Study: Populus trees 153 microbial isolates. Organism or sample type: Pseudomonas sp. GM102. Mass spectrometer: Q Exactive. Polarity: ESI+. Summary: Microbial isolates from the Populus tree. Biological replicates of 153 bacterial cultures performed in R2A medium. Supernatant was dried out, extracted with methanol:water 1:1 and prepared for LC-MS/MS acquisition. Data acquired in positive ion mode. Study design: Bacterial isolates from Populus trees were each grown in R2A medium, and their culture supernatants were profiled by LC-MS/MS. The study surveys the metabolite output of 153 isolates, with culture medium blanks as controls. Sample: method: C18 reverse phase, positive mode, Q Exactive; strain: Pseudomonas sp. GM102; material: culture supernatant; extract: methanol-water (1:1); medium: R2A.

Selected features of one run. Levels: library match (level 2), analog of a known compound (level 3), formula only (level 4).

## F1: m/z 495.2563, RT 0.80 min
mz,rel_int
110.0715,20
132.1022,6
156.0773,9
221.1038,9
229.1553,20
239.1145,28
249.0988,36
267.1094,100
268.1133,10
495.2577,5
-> Likely formula C22H34N6O7 ([M+H]+, ion C22H35N6O7+). Likely class: Polypeptides.
Annotated peaks: 110.0715 = C5H8N3+ | 132.1022 = C6H14NO2+ | 156.0773 = C6H10N3O2+ | 221.1038 = C10H13N4O2+ | 229.1553 = C11H21N2O3+ | 239.1145 = C10H15N4O3+ | 249.0988 = C11H13N4O3+ | 267.1094 = C11H15N4O4+ | 495.2577 = C22H35N6O7+ (precursor)

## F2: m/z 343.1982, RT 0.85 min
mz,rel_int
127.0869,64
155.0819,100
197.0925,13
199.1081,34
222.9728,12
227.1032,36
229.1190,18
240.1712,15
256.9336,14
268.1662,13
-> Likely formula C15H26N4O5 ([M+H]+, ion C15H27N4O5+). Likely class: Polypeptides.
Annotated peaks: 127.0869 = C6H11N2O+ | 155.0819 = C7H11N2O2+ | 197.0925 = C9H13N2O3+ | 199.1081 = C9H15N2O3+ | 227.1032 = C10H15N2O4+ | 229.1190 = C10H17N2O4+ | 240.1712 = C12H22N3O2+ | 268.1662 = C13H22N3O3+ (C2H5NO2 lost)

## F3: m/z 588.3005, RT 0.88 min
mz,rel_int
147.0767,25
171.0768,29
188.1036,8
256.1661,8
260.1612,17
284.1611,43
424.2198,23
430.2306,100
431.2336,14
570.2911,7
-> Likely formula C24H41N7O10 ([M+H]+, ion C24H42N7O10+).
Annotated peaks: 147.0767 = C5H11N2O3+ | 171.0768 = C7H11N2O3+ | 188.1036 = C7H14N3O3+ | 256.1661 = C12H22N3O3+ | 430.2306 = C18H32N5O7+

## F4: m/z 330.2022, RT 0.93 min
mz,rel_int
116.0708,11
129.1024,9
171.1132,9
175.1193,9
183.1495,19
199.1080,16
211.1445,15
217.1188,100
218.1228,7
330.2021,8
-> Likely formula C15H27N3O5 ([M+H]+, ion C15H28N3O5+). Likely class: Carboxylic acids and derivatives.
Annotated peaks: 116.0708 = C5H10NO2+ | 171.1132 = C8H15N2O2+ | 183.1495 = C10H19N2O+ | 199.1080 = C9H15N2O3+ | 211.1445 = C11H19N2O2+ | 217.1188 = C9H17N2O4+ | 330.2021 = C15H28N3O5+ (precursor)
Candidates for C15H27N3O5 [M+H]+, with the chance of each: 0.24 Ile-Pro-Thr, CCC(C)C(N)C(=O)N1CCCC1C(=O)NC(C(=O)O)C(C)O | 0.08 Leu-Pro-Thr, CC(C)CC(N)C(=O)N1CCCC1C(=O)NC(C(=O)O)C(C)O | 0.68 none of these

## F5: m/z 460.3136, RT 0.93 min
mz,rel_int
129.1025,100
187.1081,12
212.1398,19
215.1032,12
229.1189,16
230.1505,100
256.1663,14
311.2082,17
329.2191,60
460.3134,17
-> Likely formula C21H41N5O6 ([M+H]+, ion C21H42N5O6+).
Annotated peaks: 187.1081 = C8H15N2O3+ | 212.1398 = C10H18N3O2+ | 215.1032 = C9H15N2O4+ | 229.1189 = C10H17N2O4+ | 230.1505 = C10H20N3O3+ | 256.1663 = C12H22N3O3+ | 311.2082 = C15H27N4O3+ | 329.2191 = C15H29N4O4+ | 460.3134 = C21H42N5O6+ (precursor)

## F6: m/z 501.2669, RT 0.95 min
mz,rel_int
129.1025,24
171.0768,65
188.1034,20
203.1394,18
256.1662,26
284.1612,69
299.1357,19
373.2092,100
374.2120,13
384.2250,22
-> Likely formula C21H36N6O8 ([M+H]+, ion C21H37N6O8+).
Annotated peaks: 171.0768 = C7H11N2O3+ | 188.1034 = C7H14N3O3+ | 203.1394 = C9H19N2O3+ | 256.1662 = C12H22N3O3+ | 284.1612 = C13H22N3O4+ | 299.1357 = C12H19N4O5+ | 373.2092 = C16H29N4O6+ | 384.2250 = C17H30N5O5+

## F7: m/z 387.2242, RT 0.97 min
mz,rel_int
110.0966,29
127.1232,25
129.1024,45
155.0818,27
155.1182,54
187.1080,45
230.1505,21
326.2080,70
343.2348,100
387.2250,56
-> Likely formula C17H30N4O6 ([M+H]+, ion C17H31N4O6+).
Annotated peaks: 110.0966 = C7H12N+ | 127.1232 = C7H15N2+ | 155.0818 = C7H11N2O2+ | 155.1182 = C8H15N2O+ | 187.1080 = C8H15N2O3+ | 230.1505 = C10H20N3O3+ | 326.2080 = C16H28N3O4+ (CH3NO2 lost) | 343.2348 = C16H31N4O4+ (CO2 lost) | 387.2250 = C17H31N4O6+ (precursor)

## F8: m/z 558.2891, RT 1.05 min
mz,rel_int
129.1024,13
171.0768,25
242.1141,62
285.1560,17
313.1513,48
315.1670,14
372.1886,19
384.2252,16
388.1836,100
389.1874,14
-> Likely formula C23H39N7O9 ([M+H]+, ion C23H40N7O9+).
Annotated peaks: 171.0768 = C7H11N2O3+ | 242.1141 = C10H16N3O4+ | 285.1560 = C12H21N4O4+ | 313.1513 = C13H21N4O5+ | 315.1670 = C13H23N4O5+ | 372.1886 = C15H26N5O6+ | 384.2252 = C17H30N5O5+ | 388.1836 = C15H26N5O7+

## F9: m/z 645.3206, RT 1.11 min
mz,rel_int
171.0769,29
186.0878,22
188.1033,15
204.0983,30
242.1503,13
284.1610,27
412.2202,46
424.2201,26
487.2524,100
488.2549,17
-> Likely formula C26H44N8O11 ([M+H]+, ion C26H45N8O11+).
Annotated peaks: 171.0769 = C7H11N2O3+ | 186.0878 = C7H12N3O3+ | 188.1033 = C7H14N3O3+ | 204.0983 = C7H14N3O4+ | 242.1503 = C11H20N3O3+ | 412.2202 = C18H30N5O6+ | 424.2201 = C19H30N5O6+

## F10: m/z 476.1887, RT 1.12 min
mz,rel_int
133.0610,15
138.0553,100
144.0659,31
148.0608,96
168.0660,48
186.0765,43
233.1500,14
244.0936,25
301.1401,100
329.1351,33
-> Level 3: C19H29N3O11 | [M+H]+ | (anNAM)-Ae or isomer | N(C(=O)C(C)OC1C(O)C2COC(O2)C1NC(C)=O)C(C)C(=O)NC(CCC(=O)O)C(=O)O. Compound class: Organic acids and derivatives / Carboxylic acids and derivatives.
Annotated peaks: 138.0553 = C7H8NO2+ | 144.0659 = C6H10NO3+ | 148.0608 = C5H10NO4+ | 168.0660 = C8H10NO3+ | 186.0765 = C8H12NO4+ | 301.1401 = C13H21N2O6+ | 329.1351 = C14H21N2O7+

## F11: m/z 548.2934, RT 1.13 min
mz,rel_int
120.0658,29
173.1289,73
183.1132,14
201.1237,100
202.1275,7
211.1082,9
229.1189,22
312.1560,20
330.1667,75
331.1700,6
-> Likely formula C23H41N5O10 ([M+H]+, ion C23H42N5O10+). Likely class: Carboxylic acids and derivatives.
Annotated peaks: 173.1289 = C8H17N2O2+ | 183.1132 = C9H15N2O2+ | 201.1237 = C9H17N2O3+ | 211.1082 = C10H15N2O3+ | 229.1189 = C10H17N2O4+ | 312.1560 = C14H22N3O5+ | 330.1667 = C14H24N3O6+
Candidates for C23H41N5O10 [M+H]+, with the chance of each: 0.11 CC(C)C(NC(=O)C(CCC(=O)O)NC(=O)C(NC(=O)C(N)C(C)O)C(C)C)C(=O)NC(C(=O)O)C(C)O (in silico) | 0.89 none of these

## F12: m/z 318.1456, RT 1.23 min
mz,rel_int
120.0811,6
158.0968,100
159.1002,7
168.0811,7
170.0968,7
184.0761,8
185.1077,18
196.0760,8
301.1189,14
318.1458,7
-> Likely formula C16H19N3O4 ([M+H]+, ion C16H20N3O4+). Likely class: Harmala alkaloids.
Annotated peaks: 158.0968 = C11H12N+ | 168.0811 = C12H10N+ | 170.0968 = C12H12N+ | 184.0761 = C12H10NO+ | 185.1077 = C12H13N2+ | 196.0760 = C13H10NO+ | 301.1189 = C16H17N2O4+ (NH3 lost) | 318.1458 = C16H20N3O4+ (precursor)
Candidates for C16H19N3O4 [M+H]+, with the chance of each: 0.14 CC1NC(C(=O)NC(CO)C(=O)O)Cc2c1[nH]c1ccccc21 (in silico) | 0.86 none of these

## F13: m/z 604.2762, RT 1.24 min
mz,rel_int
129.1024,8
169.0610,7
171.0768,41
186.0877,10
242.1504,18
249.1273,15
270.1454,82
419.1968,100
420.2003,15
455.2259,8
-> Likely formula C24H41N7O9S ([M+H]+, ion C24H42N7O9S+). Likely class: Carboxylic acids and derivatives.
Annotated peaks: 169.0610 = C7H9N2O3+ | 171.0768 = C7H11N2O3+ | 186.0877 = C7H12N3O3+ | 242.1504 = C11H20N3O3+ | 419.1968 = C17H31N4O6S+ | 455.2259 = C19H31N6O7+
Candidates for C24H41N7O9S [M+H]+, with the chance of each: 0.19 CSCCC(NC(=O)C(NC(=O)CNC(=O)C1CC(O)CN1C(=O)C(CCC(N)=O)NC(=O)CN)C(C)C)C(=O)O (in silico) | 0.81 none of these

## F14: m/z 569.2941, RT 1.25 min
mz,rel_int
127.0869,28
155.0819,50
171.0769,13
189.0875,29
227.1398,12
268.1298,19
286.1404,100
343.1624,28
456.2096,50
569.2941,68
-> Likely formula C25H40N6O9 ([M+H]+, ion C25H41N6O9+).
Annotated peaks: 127.0869 = C6H11N2O+ | 155.0819 = C7H11N2O2+ | 171.0769 = C7H11N2O3+ | 189.0875 = C7H13N2O4+ | 227.1398 = C11H19N2O3+ | 268.1298 = C12H18N3O4+ | 286.1404 = C12H20N3O5+ | 343.1624 = C14H23N4O6+ | 456.2096 = C19H30N5O8+ | 569.2941 = C25H41N6O9+ (precursor)

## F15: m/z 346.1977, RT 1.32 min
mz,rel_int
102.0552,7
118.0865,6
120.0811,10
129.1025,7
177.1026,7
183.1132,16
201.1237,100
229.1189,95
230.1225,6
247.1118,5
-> Likely formula C15H27N3O6 ([M+H]+, ion C15H28N3O6+).
Annotated peaks: 102.0552 = C4H8NO2+ | 118.0865 = C5H12NO2+ | 177.1026 = C10H13N2O+ | 183.1132 = C9H15N2O2+ | 201.1237 = C9H17N2O3+ | 229.1189 = C10H17N2O4+
Candidates for C15H27N3O6 [M+H]+, with the chance of each: 0.10 Val-Glu-Val, CC(C)C(N)C(=O)NC(CCC(=O)O)C(=O)NC(C(=O)O)C(C)C | 0.04 Glu-Val-Val, CC(C)C(NC(=O)C(NC(=O)C(N)CCC(=O)O)C(C)C)C(=O)O | 0.86 none of these

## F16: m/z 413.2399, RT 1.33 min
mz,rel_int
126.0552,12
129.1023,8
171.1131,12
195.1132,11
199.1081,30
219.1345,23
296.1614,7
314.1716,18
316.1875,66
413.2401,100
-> Likely formula C19H32N4O6 ([M+H]+, ion C19H33N4O6+). Likely class: Polypeptides.
Annotated peaks: 126.0552 = C6H8NO2+ | 171.1131 = C8H15N2O2+ | 195.1132 = C10H15N2O2+ | 199.1081 = C9H15N2O3+ | 219.1345 = C9H19N2O4+ | 296.1614 = C14H22N3O4+ | 314.1716 = C14H24N3O5+ (C5H9NO lost) | 316.1875 = C14H26N3O5+ (C5H7NO lost) | 413.2401 = C19H33N4O6+ (precursor)
Candidates for C19H32N4O6 [M+H]+, with the chance of each: 0.20 CC(C)C(NC(=O)C(NC(=O)C1CCCN1C(=O)C1CCCN1)C(C)O)C(=O)O (in silico) | 0.80 none of these

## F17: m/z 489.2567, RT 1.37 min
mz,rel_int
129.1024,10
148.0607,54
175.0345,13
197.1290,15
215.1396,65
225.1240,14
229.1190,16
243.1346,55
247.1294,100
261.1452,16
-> Likely formula C21H36N4O9 ([M+H]+, ion C21H37N4O9+).
Annotated peaks: 148.0607 = C5H10NO4+ | 175.0345 = C5H7N2O5+ | 197.1290 = C10H17N2O2+ | 215.1396 = C10H19N2O3+ | 225.1240 = C11H17N2O3+ | 229.1190 = C10H17N2O4+ | 243.1346 = C11H19N2O4+ | 247.1294 = C10H19N2O5+ | 261.1452 = C11H21N2O5+

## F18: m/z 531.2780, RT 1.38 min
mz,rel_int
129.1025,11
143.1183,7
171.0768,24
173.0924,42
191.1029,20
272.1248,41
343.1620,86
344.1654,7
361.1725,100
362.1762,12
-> Likely formula C22H38N6O9 ([M+H]+, ion C22H39N6O9+).
Annotated peaks: 143.1183 = C7H15N2O+ | 171.0768 = C7H11N2O3+ | 173.0924 = C7H13N2O3+ | 191.1029 = C7H15N2O4+ | 272.1248 = C11H18N3O5+ | 343.1620 = C14H23N4O6+ | 361.1725 = C14H25N4O7+

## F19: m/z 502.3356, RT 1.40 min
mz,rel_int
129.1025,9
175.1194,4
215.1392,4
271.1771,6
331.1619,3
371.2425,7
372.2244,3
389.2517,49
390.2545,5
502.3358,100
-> Likely formula C22H43N7O6 ([M+H]+, ion C22H44N7O6+).
Annotated peaks: 175.1194 = C6H15N4O2+ | 215.1392 = C10H19N2O3+ | 271.1771 = C12H23N4O3+ | 331.1619 = C13H23N4O6+ | 372.2244 = C16H30N5O5+ | 389.2517 = C16H33N6O5+ | 502.3358 = C22H44N7O6+ (precursor)

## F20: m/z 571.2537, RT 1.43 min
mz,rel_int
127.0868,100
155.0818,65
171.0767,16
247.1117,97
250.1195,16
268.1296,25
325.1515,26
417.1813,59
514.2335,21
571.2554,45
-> Likely formula C24H38N6O8S ([M+H]+, ion C24H39N6O8S+). Likely class: Polypeptides.
Annotated peaks: 127.0868 = C6H11N2O+ | 155.0818 = C7H11N2O2+ | 171.0767 = C7H11N2O3+ | 250.1195 = C12H16N3O3+ | 268.1296 = C12H18N3O4+ | 325.1515 = C14H21N4O5+ | 417.1813 = C17H29N4O6S+ | 514.2335 = C22H36N5O7S+ (C2H3NO lost) | 571.2554 = C24H39N6O8S+ (precursor)
Candidates for C24H38N6O8S [M+H]+, with the chance of each: 0.12 CSCCC(NC(=O)C1CCCN1C(=O)CNC(=O)C1CC(O)CN1C(=O)C1CCCN1C(=O)CN)C(=O)O (in silico) | 0.88 none of these

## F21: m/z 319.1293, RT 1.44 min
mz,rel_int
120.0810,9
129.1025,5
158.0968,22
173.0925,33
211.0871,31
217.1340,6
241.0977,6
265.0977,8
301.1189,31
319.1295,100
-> Tentative composition C16H19N2O5+.
Annotated peaks: 158.0968 = C11H12N+ | 173.0925 = C7H13N2O3+ | 211.0871 = C13H11N2O+ | 217.1340 = C13H17N2O+ | 241.0977 = C14H13N2O2+ (C2H6O3 lost) | 265.0977 = C16H13N2O2+ (3 H2O lost) | 301.1189 = C16H17N2O4+ (H2O lost) | 319.1295 = C16H19N2O5+ (precursor)

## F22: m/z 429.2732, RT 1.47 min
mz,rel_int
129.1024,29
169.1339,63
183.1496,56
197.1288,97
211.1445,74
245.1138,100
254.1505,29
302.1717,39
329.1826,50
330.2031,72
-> Composition C20H37N4O6+; not identified further.
Annotated peaks: 169.1339 = C9H17N2O+ | 183.1496 = C10H19N2O+ | 197.1288 = C10H17N2O2+ | 211.1445 = C11H19N2O2+ | 245.1138 = C10H17N2O5+ | 254.1505 = C12H20N3O3+ | 302.1717 = C13H24N3O5+ | 329.1826 = C14H25N4O5+ | 330.2031 = C15H28N3O5+ (C5H9NO lost)

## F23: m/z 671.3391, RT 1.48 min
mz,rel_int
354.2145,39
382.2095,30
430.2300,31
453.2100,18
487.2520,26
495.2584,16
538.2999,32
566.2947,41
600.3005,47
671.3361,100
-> Formula C32H41F3N10O3 ([M+H]+), rings plus double bonds: 16. No structure assigned.

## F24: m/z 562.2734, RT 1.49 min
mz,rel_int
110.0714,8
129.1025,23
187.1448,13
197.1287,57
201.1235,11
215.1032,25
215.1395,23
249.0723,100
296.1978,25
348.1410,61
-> Likely formula C23H39N5O11 ([M+H]+, ion C23H40N5O11+).
Annotated peaks: 110.0714 = C5H8N3+ | 187.1448 = C9H19N2O2+ | 197.1287 = C10H17N2O2+ | 201.1235 = C9H17N2O3+ | 215.1032 = C9H15N2O4+ | 215.1395 = C10H19N2O3+ | 249.0723 = C8H13N2O7+ | 296.1978 = C15H26N3O3+ | 348.1410 = C13H22N3O8+

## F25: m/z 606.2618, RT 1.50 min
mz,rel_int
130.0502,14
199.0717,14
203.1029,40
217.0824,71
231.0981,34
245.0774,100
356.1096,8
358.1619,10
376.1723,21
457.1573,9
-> Likely formula C24H39N5O13 ([M+H]+, ion C24H40N5O13+).
Annotated peaks: 130.0502 = C5H8NO3+ | 199.0717 = C8H11N2O4+ | 203.1029 = C8H15N2O4+ | 217.0824 = C8H13N2O5+ | 231.0981 = C9H15N2O5+ | 245.0774 = C9H13N2O6+ | 356.1096 = C14H18N3O8+ | 358.1619 = C15H24N3O7+ | 376.1723 = C15H26N3O8+ | 457.1573 = C18H25N4O10+

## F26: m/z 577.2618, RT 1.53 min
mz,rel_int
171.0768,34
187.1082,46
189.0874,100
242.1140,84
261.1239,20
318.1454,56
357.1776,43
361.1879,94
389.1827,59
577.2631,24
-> Likely formula C26H36N6O9 ([M+H]+, ion C26H37N6O9+).
Annotated peaks: 171.0768 = C7H11N2O3+ | 187.1082 = C8H15N2O3+ | 189.0874 = C7H13N2O4+ | 242.1140 = C10H16N3O4+ | 261.1239 = C14H17N2O3+ | 318.1454 = C16H20N3O4+ | 357.1776 = C15H25N4O6+ | 361.1879 = C18H25N4O4+ | 389.1827 = C19H25N4O5+ | 577.2631 = C26H37N6O9+ (precursor)

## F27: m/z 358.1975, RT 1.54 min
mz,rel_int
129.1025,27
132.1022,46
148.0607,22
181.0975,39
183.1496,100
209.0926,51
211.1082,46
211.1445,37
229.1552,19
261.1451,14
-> Likely formula C16H27N3O6 ([M+H]+, ion C16H28N3O6+).
Annotated peaks: 132.1022 = C6H14NO2+ | 148.0607 = C5H10NO4+ | 181.0975 = C9H13N2O2+ | 183.1496 = C10H19N2O+ | 209.0926 = C10H13N2O3+ | 211.1082 = C10H15N2O3+ | 211.1445 = C11H19N2O2+ | 229.1552 = C11H21N2O3+ | 261.1451 = C11H21N2O5+ (C5H7NO lost)

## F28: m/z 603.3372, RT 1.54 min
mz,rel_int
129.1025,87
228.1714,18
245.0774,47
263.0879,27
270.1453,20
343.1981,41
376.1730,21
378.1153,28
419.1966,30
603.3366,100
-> Likely formula C26H46N6O10 ([M+H]+, ion C26H47N6O10+).
Annotated peaks: 228.1714 = C11H22N3O2+ | 270.1453 = C12H20N3O4+ | 343.1981 = C15H27N4O5+ | 378.1153 = C13H20N3O10+ | 603.3366 = C26H47N6O10+ (precursor)

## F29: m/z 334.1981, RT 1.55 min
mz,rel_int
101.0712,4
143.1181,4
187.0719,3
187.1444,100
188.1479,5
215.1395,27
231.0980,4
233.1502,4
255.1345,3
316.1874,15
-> Likely formula C14H27N3O6 ([M+H]+, ion C14H28N3O6+).
Annotated peaks: 101.0712 = C4H9N2O+ | 187.1444 = C9H19N2O2+ | 215.1395 = C10H19N2O3+ | 231.0980 = C9H15N2O5+ | 316.1874 = C14H26N3O5+ (H2O lost)
Candidates for C14H27N3O6 [M+H]+, with the chance of each: 0.19 Thr-Leu-Thr, CC(C)CC(NC(=O)C(N)C(C)O)C(=O)NC(C(=O)O)C(C)O | 0.11 Thr-Ile-Thr, CCC(C)C(NC(=O)C(N)C(C)O)C(=O)NC(C(=O)O)C(C)O | 0.70 none of these

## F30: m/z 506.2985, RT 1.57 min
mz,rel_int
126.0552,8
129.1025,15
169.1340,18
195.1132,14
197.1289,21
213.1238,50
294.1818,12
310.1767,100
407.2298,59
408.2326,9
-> Likely formula C25H39N5O6 ([M+H]+, ion C25H40N5O6+). Likely class: Polypeptides.
Annotated peaks: 126.0552 = C6H8NO2+ | 169.1340 = C9H17N2O+ | 195.1132 = C10H15N2O2+ | 197.1289 = C10H17N2O2+ | 213.1238 = C10H17N2O3+ | 294.1818 = C15H24N3O3+ | 310.1767 = C15H24N3O4+ | 407.2298 = C20H31N4O5+ (C5H9NO lost)
Candidates for C25H39N5O6 [M+H]+, with the chance of each: 0.20 CC(C)C(N)C(=O)N1CCCC1C(=O)N1CCCC1C(=O)N1CCCC1C(=O)N1CCCC1C(=O)O (in silico) | 0.80 none of these

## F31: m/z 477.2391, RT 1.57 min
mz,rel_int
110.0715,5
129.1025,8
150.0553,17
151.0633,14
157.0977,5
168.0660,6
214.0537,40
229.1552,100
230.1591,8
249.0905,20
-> Likely formula C20H36N4O7S ([M+H]+, ion C20H37N4O7S+). Likely class: Polypeptides.
Annotated peaks: 110.0715 = C5H8N3+ | 150.0553 = C8H8NO2+ | 151.0633 = C8H9NO2+• | 157.0977 = C7H13N2O2+ | 168.0660 = C8H10NO3+ | 214.0537 = C9H12NO3S+ | 229.1552 = C11H21N2O3+
Candidates for C20H36N4O7S [M+H]+, with the chance of each: 0.08 CCC(C)C(NC(=O)C1CCCN1C(=O)C(CCS(C)=O)NC(=O)C(N)C(C)O)C(=O)O (in silico) | 0.03 CC(C)CC(NC(=O)C1CCCN1C(=O)C(CCS(C)=O)NC(=O)C(N)C(C)O)C(=O)O (in silico) | 0.89 none of these

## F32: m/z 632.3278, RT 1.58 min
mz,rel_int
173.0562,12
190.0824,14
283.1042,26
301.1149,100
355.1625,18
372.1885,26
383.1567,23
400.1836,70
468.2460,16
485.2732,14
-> Likely formula C26H45N7O11 ([M+H]+, ion C26H46N7O11+).
Annotated peaks: 190.0824 = C6H12N3O4+ | 283.1042 = C11H15N4O5+ | 301.1149 = C11H17N4O6+ | 355.1625 = C15H23N4O6+ | 372.1885 = C15H26N5O6+ | 383.1567 = C16H23N4O7+ | 400.1836 = C16H26N5O7+

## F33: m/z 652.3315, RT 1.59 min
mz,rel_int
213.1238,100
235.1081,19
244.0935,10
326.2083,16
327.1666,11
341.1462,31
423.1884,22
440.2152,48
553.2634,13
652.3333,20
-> Likely formula C29H45N7O10 ([M+H]+, ion C29H46N7O10+).
Annotated peaks: 213.1238 = C10H17N2O3+ | 235.1081 = C12H15N2O3+ | 341.1462 = C14H21N4O6+ | 423.1884 = C19H27N4O7+ | 440.2152 = C19H30N5O7+ | 652.3333 = C29H46N7O10+ (precursor)

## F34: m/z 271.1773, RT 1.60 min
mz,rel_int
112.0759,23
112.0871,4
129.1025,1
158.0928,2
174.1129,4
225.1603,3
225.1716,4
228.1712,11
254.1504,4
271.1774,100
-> Tentative composition C12H23N4O3+.
Annotated peaks: 112.0759 = C6H10NO+ | 112.0871 = C5H10N3+ | 158.0928 = C6H12N3O2+ | 174.1129 = C8H16NO3+ (C4H7N3 lost) | 225.1716 = C11H21N4O+ (CH2O2 lost) | 228.1712 = C11H22N3O2+ (HNCO lost) | 254.1504 = C12H20N3O3+ (NH3 lost) | 271.1774 = C12H23N4O3+ (precursor)

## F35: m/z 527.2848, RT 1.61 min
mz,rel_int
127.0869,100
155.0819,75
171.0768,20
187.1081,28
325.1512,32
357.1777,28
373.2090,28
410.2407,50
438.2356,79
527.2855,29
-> Likely formula C23H38N6O8 ([M+H]+, ion C23H39N6O8+).
Annotated peaks: 127.0869 = C6H11N2O+ | 155.0819 = C7H11N2O2+ | 171.0768 = C7H11N2O3+ | 187.1081 = C8H15N2O3+ | 325.1512 = C14H21N4O5+ | 357.1777 = C15H25N4O6+ | 373.2090 = C16H29N4O6+ | 410.2407 = C19H32N5O5+ | 438.2356 = C20H32N5O6+ (C3H7NO2 lost) | 527.2855 = C23H39N6O8+ (precursor)

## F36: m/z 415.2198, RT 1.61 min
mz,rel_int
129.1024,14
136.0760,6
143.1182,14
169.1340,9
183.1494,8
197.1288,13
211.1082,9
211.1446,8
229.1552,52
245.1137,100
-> Likely formula C18H30N4O7 ([M+H]+, ion C18H31N4O7+).
Annotated peaks: 136.0760 = C8H10NO+ | 143.1182 = C7H15N2O+ | 169.1340 = C9H17N2O+ | 183.1494 = C10H19N2O+ | 197.1288 = C10H17N2O2+ | 211.1082 = C10H15N2O3+ | 211.1446 = C11H19N2O2+ | 229.1552 = C11H21N2O3+ | 245.1137 = C10H17N2O5+

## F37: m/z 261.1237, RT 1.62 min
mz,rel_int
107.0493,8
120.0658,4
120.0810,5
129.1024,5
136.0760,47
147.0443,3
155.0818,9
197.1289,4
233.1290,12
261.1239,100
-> Composition C14H17N2O3+; not identified further. Likely class: Carboxylic acids and derivatives.
Annotated peaks: 107.0493 = C7H7O+ | 136.0760 = C8H10NO+ | 147.0443 = C9H7O2+ | 155.0818 = C7H11N2O2+ | 233.1290 = C13H17N2O2+ (CO lost) | 261.1239 = C14H17N2O3+ (precursor)

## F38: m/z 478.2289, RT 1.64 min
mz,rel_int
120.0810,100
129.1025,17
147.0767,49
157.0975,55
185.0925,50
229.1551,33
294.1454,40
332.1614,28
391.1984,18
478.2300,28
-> Likely formula C22H31N5O7 ([M+H]+, ion C22H32N5O7+). Likely class: Polypeptides.
Annotated peaks: 147.0767 = C5H11N2O3+ | 157.0975 = C7H13N2O2+ | 185.0925 = C8H13N2O3+ | 229.1551 = C11H21N2O3+ | 294.1454 = C14H20N3O4+ | 332.1614 = C17H22N3O4+ | 391.1984 = C19H27N4O5+ (C3H5NO2 lost) | 478.2300 = C22H32N5O7+ (precursor)
Candidates for C22H31N5O7 [M+H]+, with the chance of each: 0.13 NC(=O)CCC(NC(=O)C(Cc1ccccc1)NC(=O)C1CCCN1C(=O)C(N)CO)C(=O)O (in silico) | 0.87 none of these
